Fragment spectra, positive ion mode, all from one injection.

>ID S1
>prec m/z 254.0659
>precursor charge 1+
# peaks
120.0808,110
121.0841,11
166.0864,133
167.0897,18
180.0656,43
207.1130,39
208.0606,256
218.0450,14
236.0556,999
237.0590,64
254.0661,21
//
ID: Ion C11H12NO6+, likely [M+H]+ of C11H11NO6; structure open. Elutes at 66 s.
Peaks:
254.0661 = C11H12NO6+ (precursor)
236.0556 = C11H10NO5+ loss of H2O
208.0606 = C10H10NO4+ loss of CH2O2
180.0656 = C9H10NO3+ loss of C2H2O3
166.0864 = C9H12NO2+ loss of C2O4

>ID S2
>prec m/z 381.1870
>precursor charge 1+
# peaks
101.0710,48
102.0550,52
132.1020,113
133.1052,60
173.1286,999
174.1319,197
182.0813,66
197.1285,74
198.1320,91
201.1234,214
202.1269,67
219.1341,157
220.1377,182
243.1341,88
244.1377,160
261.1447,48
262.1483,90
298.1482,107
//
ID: Ion C15H29N2O9+, likely [M+H]+ of C15H28N2O9; structure open. Likely class: Carboxylic acids and derivatives. Elutes at 66 s.
Peaks:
261.1447 = C11H21N2O5+
243.1341 = C11H19N2O4+
219.1341 = C9H19N2O4+
201.1234 = C9H17N2O3+
197.1285 = C10H17N2O2+
182.0813 = C9H12NO3+
173.1286 = C8H17N2O2+
132.1020 = C6H14NO2+
102.0550 = C4H8NO2+
101.0710 = C4H9N2O+

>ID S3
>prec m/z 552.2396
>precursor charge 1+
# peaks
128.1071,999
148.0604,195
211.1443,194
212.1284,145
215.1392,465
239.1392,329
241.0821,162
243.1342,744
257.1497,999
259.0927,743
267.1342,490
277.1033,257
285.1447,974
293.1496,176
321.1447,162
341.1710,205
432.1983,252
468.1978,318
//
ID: Ion C22H38N3O13+, likely [M+H]+ of C22H37N3O13; structure open. Elutes at 74 s.
Peaks:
468.1978 = C21H30N3O9+ loss of CH8O4
432.1983 = C18H30N3O9+
341.1710 = C16H25N2O6+
293.1496 = C15H21N2O4+
285.1447 = C13H21N2O5+
277.1033 = C10H17N2O7+
267.1342 = C13H19N2O4+
259.0927 = C10H15N2O6+
257.1497 = C12H21N2O4+
243.1342 = C11H19N2O4+
241.0821 = C10H13N2O5+
239.1392 = C12H19N2O3+
215.1392 = C10H19N2O3+
212.1284 = C11H18NO3+
211.1443 = C11H19N2O2+
148.0604 = C5H10NO4+
128.1071 = C7H14NO+

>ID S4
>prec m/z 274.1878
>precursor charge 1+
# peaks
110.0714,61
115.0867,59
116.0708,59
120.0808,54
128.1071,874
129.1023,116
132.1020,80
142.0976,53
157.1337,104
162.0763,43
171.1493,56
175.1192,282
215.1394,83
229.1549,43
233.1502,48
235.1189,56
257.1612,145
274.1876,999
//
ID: Tentative composition C11H24N5O3+. Elutes at 76 s.
Peaks:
274.1876 = C11H24N5O3+ (precursor)
257.1612 = C11H21N4O3+ loss of NH3
215.1394 = C10H19N2O3+ loss of CH5N3
175.1192 = C6H15N4O2+ loss of C5H9NO
171.1493 = C9H19N2O+
157.1337 = C8H17N2O+
142.0976 = C6H12N3O+
132.1020 = C6H14NO2+
128.1071 = C7H14NO+
116.0708 = C5H10NO2+
115.0867 = C5H11N2O+
110.0714 = C5H8N3+

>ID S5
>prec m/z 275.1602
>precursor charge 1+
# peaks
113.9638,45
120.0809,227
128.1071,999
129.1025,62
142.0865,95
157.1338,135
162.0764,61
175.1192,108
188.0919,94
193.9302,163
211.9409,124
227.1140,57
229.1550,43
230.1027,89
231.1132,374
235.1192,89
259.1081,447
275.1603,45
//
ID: Ion C12H23N2O5+, likely [M+H]+ of C12H22N2O5; structure open. Likely class: Carboxylic acids and derivatives. Elutes at 77 s.
Peaks:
275.1603 = C12H23N2O5+ (precursor)
230.1027 = C10H16NO5+ loss of C2H7N
229.1550 = C11H21N2O3+ loss of CH2O2
188.0919 = C8H14NO4+ loss of C4H9NO
162.0764 = C6H12NO4+
157.1338 = C8H17N2O+
142.0865 = C7H12NO2+
128.1071 = C7H14NO+

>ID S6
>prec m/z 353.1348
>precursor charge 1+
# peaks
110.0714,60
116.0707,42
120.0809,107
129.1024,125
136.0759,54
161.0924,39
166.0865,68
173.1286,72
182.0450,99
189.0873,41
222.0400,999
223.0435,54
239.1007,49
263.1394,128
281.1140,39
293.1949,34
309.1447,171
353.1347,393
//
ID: Ion C16H21N2O7+, likely [M+H]+ of C16H20N2O7; structure open. Elutes at 83 s.
Peaks:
353.1347 = C16H21N2O7+ (precursor)
309.1447 = C15H21N2O5+ loss of CO2
263.1394 = C14H19N2O3+ loss of C2H2O4
222.0400 = C10H8NO5+
189.0873 = C7H13N2O4+
182.0450 = C8H8NO4+
173.1286 = C8H17N2O2+
166.0865 = C9H12NO2+
116.0707 = C5H10NO2+

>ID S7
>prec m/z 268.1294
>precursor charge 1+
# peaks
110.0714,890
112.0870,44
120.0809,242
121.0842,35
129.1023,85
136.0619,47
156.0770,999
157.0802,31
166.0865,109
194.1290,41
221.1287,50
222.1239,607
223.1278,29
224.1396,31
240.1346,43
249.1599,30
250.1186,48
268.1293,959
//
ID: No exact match. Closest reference: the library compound, CCCCC(=O)NC(Cc1c[nH]cn1)C(=O)O ([M+H]+ 240.1343), shifted by +27.9949 (+CO). Likely C12H17N3O4, observed as [M+H]+. The formula is firmer than the structure. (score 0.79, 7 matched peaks). Elutes at 96 s.
Peaks:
268.1293 = C12H18N3O4+ (precursor)
250.1186 = C12H16N3O3+ loss of H2O
240.1346 = C11H18N3O3+ loss of CO
222.1239 = C11H16N3O2+ loss of CH2O2
194.1290 = C10H16N3O+ loss of C2H2O3
156.0770 = C6H10N3O2+
112.0870 = C5H10N3+
110.0714 = C5H8N3+

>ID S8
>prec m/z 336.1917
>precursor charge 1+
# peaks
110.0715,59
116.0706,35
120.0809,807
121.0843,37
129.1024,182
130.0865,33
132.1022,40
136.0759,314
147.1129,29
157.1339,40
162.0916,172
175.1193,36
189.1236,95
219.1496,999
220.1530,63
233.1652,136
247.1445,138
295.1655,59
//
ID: Ion C17H26N3O4+, likely [M+H]+ of C17H25N3O4; structure open. Elutes at 109 s.
Peaks:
295.1655 = C15H23N2O4+ loss of C2H3N
247.1445 = C14H19N2O2+ loss of C3H7NO2
233.1652 = C14H21N2O+
219.1496 = C13H19N2O+
189.1236 = C8H17N2O3+
162.0916 = C10H12NO+
132.1022 = C6H14NO2+
110.0715 = C5H8N3+

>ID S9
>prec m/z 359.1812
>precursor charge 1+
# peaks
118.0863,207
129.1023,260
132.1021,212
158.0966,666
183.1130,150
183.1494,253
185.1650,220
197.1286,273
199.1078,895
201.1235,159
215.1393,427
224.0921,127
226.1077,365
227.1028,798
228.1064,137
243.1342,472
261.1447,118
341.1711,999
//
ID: Ion C16H27N2O7+, likely [M+H]+ of C16H26N2O7; structure open. Elutes at 109 s.
Peaks:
341.1711 = C16H25N2O6+ loss of H2O
261.1447 = C11H21N2O5+ loss of C5H6O2
243.1342 = C11H19N2O4+
227.1028 = C10H15N2O4+
226.1077 = C11H16NO4+
224.0921 = C11H14NO4+
215.1393 = C10H19N2O3+
201.1235 = C9H17N2O3+
199.1078 = C9H15N2O3+
197.1286 = C10H17N2O2+
185.1650 = C10H21N2O+
183.1494 = C10H19N2O+
183.1130 = C9H15N2O2+
158.0966 = C11H12N+
132.1021 = C6H14NO2+
118.0863 = C5H12NO2+

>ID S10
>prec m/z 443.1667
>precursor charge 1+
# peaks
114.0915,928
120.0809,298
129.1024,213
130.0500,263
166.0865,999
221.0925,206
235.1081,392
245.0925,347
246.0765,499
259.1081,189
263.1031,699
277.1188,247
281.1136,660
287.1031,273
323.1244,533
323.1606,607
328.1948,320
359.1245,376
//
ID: Ion C19H27N2O10+, likely [M+H]+ of C19H26N2O10; structure open. Likely class: Carboxylic acids and derivatives. Elutes at 112 s.
Peaks:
359.1245 = C18H19N2O6+ loss of CH8O4
323.1606 = C16H23N2O5+
323.1244 = C15H19N2O6+
281.1136 = C13H17N2O5+
277.1188 = C14H17N2O4+
263.1031 = C13H15N2O4+
259.1081 = C14H15N2O3+
246.0765 = C13H12NO4+
245.0925 = C13H13N2O3+
235.1081 = C12H15N2O3+
221.0925 = C11H13N2O3+
166.0865 = C9H12NO2+
130.0500 = C5H8NO3+
114.0915 = C6H12NO+

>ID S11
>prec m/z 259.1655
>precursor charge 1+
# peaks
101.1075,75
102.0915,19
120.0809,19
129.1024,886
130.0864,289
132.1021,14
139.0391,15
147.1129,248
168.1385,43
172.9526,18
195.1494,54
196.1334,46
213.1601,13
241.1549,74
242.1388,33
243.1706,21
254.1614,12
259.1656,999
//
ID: Ion C12H23N2O4+, likely [M+H]+ of C12H22N2O4; structure open. Likely class: Carboxylic acids and derivatives. Elutes at 115 s.
Peaks:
259.1656 = C12H23N2O4+ (precursor)
241.1549 = C12H21N2O3+ loss of H2O
196.1334 = C11H18NO2+ loss of CH5NO2
195.1494 = C11H19N2O+ loss of CH2O2 + H2O
168.1385 = C10H18NO+ loss of C2H5NO3
147.1129 = C6H15N2O2+
130.0864 = C6H12NO2+
101.1075 = C5H13N2+

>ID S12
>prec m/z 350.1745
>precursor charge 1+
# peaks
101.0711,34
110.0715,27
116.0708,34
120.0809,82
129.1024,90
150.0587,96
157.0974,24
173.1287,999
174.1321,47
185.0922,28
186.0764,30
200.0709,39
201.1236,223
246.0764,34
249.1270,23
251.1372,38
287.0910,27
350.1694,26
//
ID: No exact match. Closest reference: Leu-met, CSCCC(NC(=O)C(N)CC(C)C)C(=O)O ([M+H]+ 263.1424), shifted by +87.0320 (+C3H5NO2). Ion C14H28N3O5S+, neutral C14H27N3O5S. The formula is firmer than the structure. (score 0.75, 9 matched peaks). Elutes at 117 s.
Peaks:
173.1287 = C8H17N2O2+
157.0974 = C7H13N2O2+
150.0587 = C5H12NO2S+
116.0708 = C5H10NO2+
110.0715 = C5H8N3+

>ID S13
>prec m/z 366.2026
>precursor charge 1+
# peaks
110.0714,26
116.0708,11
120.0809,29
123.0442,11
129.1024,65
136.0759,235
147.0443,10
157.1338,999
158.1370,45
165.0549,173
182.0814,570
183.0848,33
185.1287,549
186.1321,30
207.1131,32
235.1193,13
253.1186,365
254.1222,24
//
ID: Ion C18H28N3O5+, likely [M+H]+ of C18H27N3O5; structure open. Elutes at 119 s.
Chance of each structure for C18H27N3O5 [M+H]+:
Ile-Ala-Tyr, CCC(C)C(N)C(=O)NC(C)C(=O)NC(Cc1ccc(O)cc1)C(=O)O 7%
Leu-Ala-Tyr, CC(C)CC(N)C(=O)NC(C)C(=O)NC(Cc1ccc(O)cc1)C(=O)O 6%
other 87%
Peaks:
253.1186 = C12H17N2O4+
185.1287 = C9H17N2O2+
182.0814 = C9H12NO3+
165.0549 = C9H9O3+
157.1338 = C8H17N2O+

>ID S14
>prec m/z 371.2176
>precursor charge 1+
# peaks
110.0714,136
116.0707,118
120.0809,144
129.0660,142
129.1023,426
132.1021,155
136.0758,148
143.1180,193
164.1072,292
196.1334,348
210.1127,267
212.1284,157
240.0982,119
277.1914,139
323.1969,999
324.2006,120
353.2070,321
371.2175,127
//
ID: Ion formula C18H31N2O6+; adduct and structure open. Likely class: Carboxylic acids and derivatives. Elutes at 127 s.
Peaks:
371.2175 = C18H31N2O6+ (precursor)
353.2070 = C18H29N2O5+ loss of H2O
323.1969 = C17H27N2O4+ loss of CH4O2
277.1914 = C16H25N2O2+ loss of C2H6O4
212.1284 = C11H18NO3+
210.1127 = C11H16NO3+
196.1334 = C11H18NO2+
164.1072 = C10H14NO+
143.1180 = C7H15N2O+
132.1021 = C6H14NO2+
129.0660 = C5H9N2O2+
116.0707 = C5H10NO2+

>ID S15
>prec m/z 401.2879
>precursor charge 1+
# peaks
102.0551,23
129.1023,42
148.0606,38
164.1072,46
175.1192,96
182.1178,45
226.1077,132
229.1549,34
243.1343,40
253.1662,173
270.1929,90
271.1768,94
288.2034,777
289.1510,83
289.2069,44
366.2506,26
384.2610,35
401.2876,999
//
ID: Ion C18H37N6O4+, likely [M+H]+ of C18H36N6O4; structure open. Elutes at 130 s.
Peaks:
401.2876 = C18H37N6O4+ (precursor)
384.2610 = C18H34N5O4+ loss of NH3
288.2034 = C12H26N5O3+
271.1768 = C12H23N4O3+
270.1929 = C12H24N5O2+
253.1662 = C12H21N4O2+
243.1343 = C11H19N2O4+
229.1549 = C11H21N2O3+
226.1077 = C11H16NO4+
182.1178 = C10H16NO2+
175.1192 = C6H15N4O2+
164.1072 = C10H14NO+
148.0606 = C5H10NO4+

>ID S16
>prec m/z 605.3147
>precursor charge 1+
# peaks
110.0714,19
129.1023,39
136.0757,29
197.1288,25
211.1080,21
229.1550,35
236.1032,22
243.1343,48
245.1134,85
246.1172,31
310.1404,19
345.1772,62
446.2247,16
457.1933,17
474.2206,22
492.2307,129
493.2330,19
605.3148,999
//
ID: Ion C25H45N6O11+; neutral C25H44N6O11, RDBE 7; structure open. Elutes at 134 s.
Peaks:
605.3148 = C25H45N6O11+ (precursor)
492.2307 = C19H34N5O10+
474.2206 = C19H32N5O9+
457.1933 = C19H29N4O9+
446.2247 = C18H32N5O8+
310.1404 = C14H20N3O5+
245.1134 = C10H17N2O5+
243.1343 = C11H19N2O4+
236.1032 = C11H14N3O3+
229.1550 = C11H21N2O3+
211.1080 = C10H15N2O3+
197.1288 = C10H17N2O2+
110.0714 = C5H8N3+

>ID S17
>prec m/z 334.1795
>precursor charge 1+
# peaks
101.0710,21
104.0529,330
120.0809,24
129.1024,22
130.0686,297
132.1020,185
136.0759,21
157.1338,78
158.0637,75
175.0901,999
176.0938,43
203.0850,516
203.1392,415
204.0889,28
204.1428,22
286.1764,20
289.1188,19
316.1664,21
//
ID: Ion C14H28N3O4S+, likely [M+H]+ of C14H27N3O4S; structure open. Elutes at 136 s.
Peaks:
203.1392 = C9H19N2O3+
203.0850 = C8H15N2O2S+
175.0901 = C7H15N2OS+
158.0637 = C7H12NOS+
157.1338 = C8H17N2O+
132.1020 = C6H14NO2+
130.0686 = C6H12NS+
104.0529 = C4H10NS+

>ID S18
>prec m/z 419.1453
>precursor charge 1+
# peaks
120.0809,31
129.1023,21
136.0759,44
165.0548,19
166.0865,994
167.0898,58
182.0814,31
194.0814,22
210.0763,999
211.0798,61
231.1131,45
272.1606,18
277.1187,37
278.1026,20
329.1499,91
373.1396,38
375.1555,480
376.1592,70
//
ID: Tentative composition C20H23N2O8+. Elutes at 141 s.
Peaks:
375.1555 = C19H23N2O6+ loss of CO2
329.1499 = C18H21N2O4+ loss of C2H2O4
231.1131 = C13H15N2O2+
210.0763 = C10H12NO4+
166.0865 = C9H12NO2+

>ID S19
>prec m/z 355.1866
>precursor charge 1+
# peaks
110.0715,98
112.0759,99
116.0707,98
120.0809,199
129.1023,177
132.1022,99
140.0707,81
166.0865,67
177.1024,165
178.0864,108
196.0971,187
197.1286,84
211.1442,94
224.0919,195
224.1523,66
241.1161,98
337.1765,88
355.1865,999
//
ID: Ion formula C17H27N2O6+; adduct and structure open. Elutes at 144 s.
Peaks:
355.1865 = C17H27N2O6+ (precursor)
337.1765 = C17H25N2O5+ loss of H2O
224.1523 = C12H20N2O2+•
224.0919 = C11H14NO4+
211.1442 = C11H19N2O2+
197.1286 = C10H17N2O2+
196.0971 = C10H14NO3+
178.0864 = C10H12NO2+
177.1024 = C10H13N2O+
166.0865 = C9H12NO2+
140.0707 = C7H10NO2+
132.1022 = C6H14NO2+
116.0707 = C5H10NO2+
112.0759 = C6H10NO+

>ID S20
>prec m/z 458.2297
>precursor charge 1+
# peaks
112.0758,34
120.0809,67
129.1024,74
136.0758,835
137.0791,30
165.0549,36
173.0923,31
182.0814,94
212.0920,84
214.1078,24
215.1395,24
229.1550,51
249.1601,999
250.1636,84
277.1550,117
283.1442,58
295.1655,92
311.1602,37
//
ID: Ion C24H32N3O6+, likely [M+H]+ of C24H31N3O6; structure open. Likely class: Polypeptides. Elutes at 150 s.
Peaks:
295.1655 = C15H23N2O4+
283.1442 = C17H19N2O2+
277.1550 = C15H21N2O3+
249.1601 = C14H21N2O2+
229.1550 = C11H21N2O3+
212.0920 = C10H14NO4+
182.0814 = C9H12NO3+

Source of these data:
Species: Mitsuaria sp. PDC51
Instrument: Q Exactive
Sample: material: culture supernatant; medium: R2A; extract: methanol-water (1:1); method: C18 reverse phase, positive mode, Q Exactive; strain: Mitsuaria sp. PDC51
Title: Populus trees 153 microbial isolates
Repository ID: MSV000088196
